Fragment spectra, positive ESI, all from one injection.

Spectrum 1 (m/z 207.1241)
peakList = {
    165.113: (100, "C8H13N4+ (C2H2O lost)"),
    166.097: (47, "C8H12N3O+ (C2H3N lost)"),
    207.124: (44, "C10H15N4O+ precursor"),
    148.087: (42, "C8H10N3+ (C2H5NO lost)"),
    115.964: 30,
    124.087: (25, "C6H10N3+ (C4H5NO lost)"),
    83.061: (22, "C4H7N2+"),
    133.975: 13,
    84.045: (7, "C4H6NO+"),
    184.002: 6,
    77.093: 5,
    156.990: 4,
    137.082: 4,
    143.996: 4
}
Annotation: Ion formula C10H15N4O+; adduct and structure open. RT = 501 s

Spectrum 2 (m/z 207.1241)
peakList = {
    165.113: (100, "C8H13N4+ (C2H2O lost)"),
    207.124: (48, "C10H15N4O+ precursor"),
    148.087: (43, "C8H10N3+ (C2H5NO lost)"),
    166.097: (43, "C8H12N3O+ (C2H3N lost)"),
    115.964: 32,
    124.087: (29, "C6H10N3+ (C4H5NO lost)"),
    83.061: (22, "C4H7N2+"),
    133.975: 8,
    84.045: (7, "C4H6NO+"),
    184.002: 6,
    77.089: 5,
    165.992: 4,
    66.034: 3,
    125.071: 3
}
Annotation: Ion formula C10H15N4O+; adduct and structure open. RT = 516 s

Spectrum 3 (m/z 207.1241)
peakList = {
    165.113: (100, "C8H13N4+ (C2H2O lost)"),
    148.087: (45, "C8H10N3+ (C2H5NO lost)"),
    207.124: (40, "C10H15N4O+ precursor"),
    166.097: (39, "C8H12N3O+ (C2H3N lost)"),
    115.964: 27,
    124.087: (25, "C6H10N3+ (C4H5NO lost)"),
    83.061: (25, "C4H7N2+"),
    84.045: (8, "C4H6NO+"),
    133.975: 6,
    190.097: (6, "C10H12N3O+ (NH3 lost)"),
    125.071: (5, "C6H9N2O+ (C4H6N2 lost)"),
    184.002: 3,
    77.079: 2
}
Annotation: Ion formula C10H15N4O+; adduct and structure open. RT = 531 s

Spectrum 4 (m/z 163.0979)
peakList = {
    163.097: (100, "C8H11N4+ precursor"),
    122.071: (66, "C6H8N3+ (C2H3N lost)"),
    54.035: (39, "C3H4N+"),
    136.087: (36, "C7H10N3+ (HCN lost)"),
    81.045: (35, "C4H5N2+ (C4H6N2 lost)"),
    97.076: (13, "C5H9N2+ (C3H2N2 lost)"),
    95.060: (9, "C5H7N2+ (C3H4N2 lost)"),
    140.081: 9,
    123.079: 6,
    121.076: (5, "C7H9N2+ (CH2N2 lost)"),
    146.071: (4, "C8H8N3+ (NH3 lost)"),
    77.081: 4,
    80.931: 3
}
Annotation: Ion formula C8H11N4+; adduct and structure open. RT = 539 s

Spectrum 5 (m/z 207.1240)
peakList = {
    165.113: (100, "C8H13N4+ (C2H2O lost)"),
    207.124: (41, "C10H15N4O+ precursor"),
    148.087: (41, "C8H10N3+ (C2H5NO lost)"),
    166.097: (39, "C8H12N3O+ (C2H3N lost)"),
    124.087: (25, "C6H10N3+ (C4H5NO lost)"),
    115.964: 23,
    83.061: (19, "C4H7N2+"),
    84.045: (9, "C4H6NO+"),
    133.974: 6,
    165.990: 3,
    125.070: 3,
    184.002: 3,
    190.098: 3,
    75.015: 2
}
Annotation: Ion formula C10H15N4O+; adduct and structure open. RT = 546 s

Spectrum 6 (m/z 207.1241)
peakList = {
    165.113: (100, "C8H13N4+ (C2H2O lost)"),
    148.087: (44, "C8H10N3+ (C2H5NO lost)"),
    207.124: (42, "C10H15N4O+ precursor"),
    166.097: (39, "C8H12N3O+ (C2H3N lost)"),
    124.087: (23, "C6H10N3+ (C4H5NO lost)"),
    83.061: (22, "C4H7N2+"),
    115.964: 20,
    84.045: (8, "C4H6NO+"),
    133.975: 6,
    77.079: 4,
    125.071: 3,
    149.071: 3,
    68.977: 2
}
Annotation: Ion formula C10H15N4O+; adduct and structure open. RT = 562 s

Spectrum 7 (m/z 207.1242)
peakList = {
    165.113: (100, "C8H13N4+ (C2H2O lost)"),
    207.124: (47, "C10H15N4O+ precursor"),
    166.097: (44, "C8H12N3O+ (C2H3N lost)"),
    148.087: (40, "C8H10N3+ (C2H5NO lost)"),
    124.087: (21, "C6H10N3+ (C4H5NO lost)"),
    83.061: (20, "C4H7N2+"),
    115.964: 20,
    125.071: (6, "C6H9N2O+ (C4H6N2 lost)"),
    133.974: 6,
    84.045: (5, "C4H6NO+"),
    66.034: (4, "C4H4N+"),
    117.993: 3,
    76.978: 2
}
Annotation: Ion formula C10H15N4O+; adduct and structure open. RT = 577 s

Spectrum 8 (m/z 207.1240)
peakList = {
    165.113: (100, "C8H13N4+ (C2H2O lost)"),
    148.087: (52, "C8H10N3+ (C2H5NO lost)"),
    166.097: (50, "C8H12N3O+ (C2H3N lost)"),
    207.124: (48, "C10H15N4O+ precursor"),
    124.087: (30, "C6H10N3+ (C4H5NO lost)"),
    115.964: 21,
    83.061: (18, "C4H7N2+"),
    133.975: 9,
    84.045: (8, "C4H6NO+"),
    205.176: 4,
    190.097: (4, "C10H12N3O+ (NH3 lost)"),
    125.071: (4, "C6H9N2O+ (C4H6N2 lost)"),
    77.073: 4,
    192.148: 3
}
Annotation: Ion formula C10H15N4O+; adduct and structure open. RT = 592 s

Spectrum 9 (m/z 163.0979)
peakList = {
    163.098: (100, "C8H11N4+ precursor"),
    122.071: (81, "C6H8N3+ (C2H3N lost)"),
    54.035: (53, "C3H4N+"),
    136.087: (42, "C7H10N3+ (HCN lost)"),
    81.045: (41, "C4H5N2+ (C4H6N2 lost)"),
    97.076: (11, "C5H9N2+ (C3H2N2 lost)"),
    95.061: (11, "C5H7N2+ (C3H4N2 lost)"),
    140.082: 9,
    123.079: 6,
    121.076: (5, "C7H9N2+ (CH2N2 lost)"),
    146.071: (5, "C8H8N3+ (NH3 lost)"),
    98.072: 3,
    82.053: 2,
    107.061: 2
}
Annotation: Ion formula C8H11N4+; adduct and structure open. RT = 601 s

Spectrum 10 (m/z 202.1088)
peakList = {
    161.082: (100, "C8H9N4+ (C2H3N lost)"),
    202.109: (22, "C10H12N5+ precursor"),
    120.056: (12, "C6H6N3+ (C4H6N2 lost)"),
    179.093: 9,
    93.045: (4, "C5H5N2+"),
    134.071: 4,
    121.064: 3,
    79.030: 3,
    119.060: 2,
    175.098: 2
}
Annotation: Ion formula C10H12N5+; adduct and structure open. RT = 601 s

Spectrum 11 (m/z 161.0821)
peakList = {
    161.082: (100, "C8H9N4+ precursor"),
    120.056: (56, "C6H6N3+ (C2H3N lost)"),
    93.045: (34, "C5H5N2+ (C3H4N2 lost)"),
    121.063: (31, "C6H7N3+•"),
    68.050: (21, "C4H6N+ (C4H3N3 lost)"),
    134.071: (18, "C7H8N3+ (HCN lost)"),
    79.030: (15, "C4H3N2+ (C4H6N2 lost)"),
    119.060: (11, "C7H7N2+ (CH2N2 lost)"),
    96.045: 11,
    95.061: (9, "C5H7N2+ (C3H2N2 lost)"),
    54.035: (5, "C3H4N+"),
    92.050: (5, "C6H6N+ (C2H3N3 lost)"),
    111.055: 5,
    107.061: (4, "C6H7N2+ (C2H2N2 lost)")
}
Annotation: Ion formula C8H9N4+; adduct and structure open. RT = 603 s

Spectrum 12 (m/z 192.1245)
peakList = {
    192.124: (100, "C9H14N5+ precursor"),
    110.071: (30, "C5H8N3+ (C4H6N2 lost)"),
    151.098: (19, "C7H11N4+ (C2H3N lost)"),
    175.098: (18, "C9H11N4+ (NH3 lost)"),
    133.076: (15, "C8H9N2+ (CH5N3 lost)"),
    60.056: 15,
    150.102: (14, "C8H12N3+ (CH2N2 lost)"),
    149.082: (13, "C7H9N4+ (C2H5N lost)"),
    109.076: (11, "C6H9N2+ (C3H5N3 lost)"),
    152.105: (9, "C7H12N4+•"),
    112.087: (7, "C5H10N3+ (C4H4N2 lost)"),
    134.071: (7, "C7H8N3+ (C2H6N2 lost)"),
    111.079: 6,
    124.087: (6, "C6H10N3+ (C3H4N2 lost)")
}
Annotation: Ion formula C9H14N5+; adduct and structure open. RT = 616 s

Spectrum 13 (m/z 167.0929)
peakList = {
    125.082: (100, "C5H9N4+ (C2H2O lost)"),
    167.092: (13, "C7H11N4O+ precursor"),
    150.102: 11,
    109.076: (6, "C6H9N2+ (CH2N2O lost)"),
    59.061: 2,
    124.087: 2,
    126.102: 2,
    110.084: 2
}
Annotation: Ion C7H11N4O+, likely [M+H]+ of C7H10N4O; structure open. RT = 616 s.
Structure candidates for C7H10N4O [M+H]+, most likely first: CC(=O)Nc1nc(C)nc(C)n1 (in silico) (6%); CC(=O)Nc1nnc(C)c(C)n1 (in silico) (5%); N-[6-(methylamino)pyrimidin-4-yl]acetamide, CNc1cc(NC(C)=O)ncn1 (4%); other (85%)

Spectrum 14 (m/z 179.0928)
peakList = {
    137.082: (100, "C6H9N4+ (C2H2O lost)"),
    95.061: (24, "C5H7N2+ (C3H4N2O lost)"),
    179.093: (20, "C8H11N4O+ precursor"),
    138.102: 12,
    162.102: 10,
    136.087: (7, "C7H10N3+ (HNCO lost)"),
    110.072: (6, "C5H8N3+ (C3H3NO lost)"),
    68.050: (5, "C4H6N+"),
    120.056: (5, "C6H6N3+ (C2H5NO lost)"),
    137.107: 4,
    97.076: (4, "C5H9N2+ (C3H2N2O lost)"),
    111.092: 3,
    161.082: 3,
    121.076: 3
}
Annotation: Ion formula C8H11N4O+; adduct and structure open. RT = 617 s

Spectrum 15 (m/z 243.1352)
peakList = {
    202.109: (100, "C10H12N5+ (C2H3N lost)"),
    161.082: (96, "C8H9N4+ (C4H6N2 lost)"),
    220.119: 43,
    179.093: 25,
    243.135: (6, "C12H15N6+ precursor"),
    120.056: 3
}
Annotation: Ion formula C12H15N6+; adduct and structure open. Another ion of the same compound would help confirm this. RT = 617 s

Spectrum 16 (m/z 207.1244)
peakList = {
    137.082: (100, "C6H9N4+ (C4H6O lost)"),
    179.093: (54, "C8H11N4O+ (C2H4 lost)"),
    161.082: (22, "C8H9N4+ (C2H6O lost)"),
    95.061: (21, "C5H7N2+"),
    165.077: (16, "C7H9N4O+ (C3H6 lost)"),
    120.056: 4,
    124.051: 3,
    68.050: 3,
    147.067: 3,
    77.083: 2,
    77.080: 2
}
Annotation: C10H15N4O+ fits the precursor and fragments; [M+NH4]+ of C10H11N3O. Structure not assigned. RT = 617 s

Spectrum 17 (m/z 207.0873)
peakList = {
    137.082: (100, "C6H9N4+ (C3H2O2 lost)"),
    179.093: (69, "C8H11N4O+ (CO lost)"),
    161.082: (28, "C8H9N4+ (CH2O2 lost)"),
    165.077: (17, "C7H9N4O+ (C2H2O lost)"),
    95.061: (17, "C5H7N2+"),
    124.051: (5, "C5H6N3O+ (C4H5NO lost)"),
    207.087: (5, "C9H11N4O2+ precursor"),
    69.045: 4,
    120.056: 3,
    147.066: 3,
    110.071: 3,
    68.050: 2,
    81.978: 2
}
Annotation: Ion formula C9H11N4O2+; adduct and structure open. RT = 621 s

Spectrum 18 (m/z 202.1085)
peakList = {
    161.082: (100, "C8H9N4+ (C2H3N lost)"),
    179.093: 29,
    202.108: (13, "C10H12N5+ precursor"),
    120.056: (9, "C6H6N3+ (C4H6N2 lost)"),
    93.045: 3,
    121.064: 2,
    119.060: 2
}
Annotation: Ion formula C10H12N5+; adduct and structure open. RT = 631 s

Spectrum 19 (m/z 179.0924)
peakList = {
    137.082: (100, "C6H9N4+ (C2H2O lost)"),
    95.061: (25, "C5H7N2+ (C3H4N2O lost)"),
    179.093: (15, "C8H11N4O+ precursor"),
    68.050: (5, "C4H6N+"),
    120.056: 4,
    161.082: 3,
    110.072: 2
}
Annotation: Ion C8H11N4O+, likely [M+H]+ of C8H10N4O; structure open. RT = 632 s

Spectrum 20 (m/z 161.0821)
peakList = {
    161.082: (100, "C8H9N4+ precursor"),
    120.056: (65, "C6H6N3+ (C2H3N lost)"),
    93.045: (51, "C5H5N2+ (C3H4N2 lost)"),
    68.050: (28, "C4H6N+ (C4H3N3 lost)"),
    121.063: (23, "C6H7N3+•"),
    96.045: 19,
    119.060: (18, "C7H7N2+ (CH2N2 lost)"),
    134.071: (17, "C7H8N3+ (HCN lost)"),
    95.061: (16, "C5H7N2+ (C3H2N2 lost)"),
    79.030: (10, "C4H3N2+ (C4H6N2 lost)"),
    92.050: (9, "C6H6N+ (C2H3N3 lost)"),
    111.055: 8,
    69.045: (7, "C3H5N2+ (C5H4N2 lost)"),
    54.035: (7, "C3H4N+")
}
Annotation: Ion formula C8H9N4+; adduct and structure open. RT = 634 s

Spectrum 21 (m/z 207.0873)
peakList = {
    137.082: (100, "C6H9N4+ (C3H2O2 lost)"),
    179.092: (60, "C8H11N4O+ (CO lost)"),
    161.082: (30, "C8H9N4+ (CH2O2 lost)"),
    95.061: (13, "C5H7N2+"),
    165.077: (13, "C7H9N4O+ (C2H2O lost)"),
    77.070: 8,
    160.840: 5
}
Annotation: Ion formula C9H11N4O2+; adduct and structure open. RT = 637 s

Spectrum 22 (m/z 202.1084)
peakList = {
    161.082: (100, "C8H9N4+ (C2H3N lost)"),
    179.092: 38,
    202.109: (16, "C10H12N5+ precursor"),
    120.056: (9, "C6H6N3+ (C4H6N2 lost)"),
    93.045: 3,
    121.063: 3,
    68.050: 2
}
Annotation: Ion formula C10H12N5+; adduct and structure open. RT = 646 s

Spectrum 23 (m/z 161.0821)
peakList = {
    161.082: (100, "C8H9N4+ precursor"),
    120.056: (66, "C6H6N3+ (C2H3N lost)"),
    93.045: (52, "C5H5N2+ (C3H4N2 lost)"),
    68.050: (26, "C4H6N+ (C4H3N3 lost)"),
    121.063: (23, "C6H7N3+•"),
    96.045: 20,
    119.060: (18, "C7H7N2+ (CH2N2 lost)"),
    134.071: (16, "C7H8N3+ (HCN lost)"),
    95.061: (16, "C5H7N2+ (C3H2N2 lost)"),
    79.030: (10, "C4H3N2+ (C4H6N2 lost)"),
    92.050: (9, "C6H6N+ (C2H3N3 lost)"),
    111.055: 8,
    69.045: (7, "C3H5N2+ (C5H4N2 lost)"),
    54.035: (6, "C3H4N+")
}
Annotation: Ion formula C8H9N4+; adduct and structure open. RT = 649 s

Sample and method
Source: Homo sapiens
MS platform: Q Exactive
Study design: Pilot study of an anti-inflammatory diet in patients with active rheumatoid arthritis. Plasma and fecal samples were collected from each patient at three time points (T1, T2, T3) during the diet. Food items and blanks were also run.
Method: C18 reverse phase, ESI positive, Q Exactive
Extract: methanol-water (1:1)
Treatment: anti-inflammatory diet
Clinical group: rheumatoid arthritis
Material: blood plasma
Time: visit T1
Study: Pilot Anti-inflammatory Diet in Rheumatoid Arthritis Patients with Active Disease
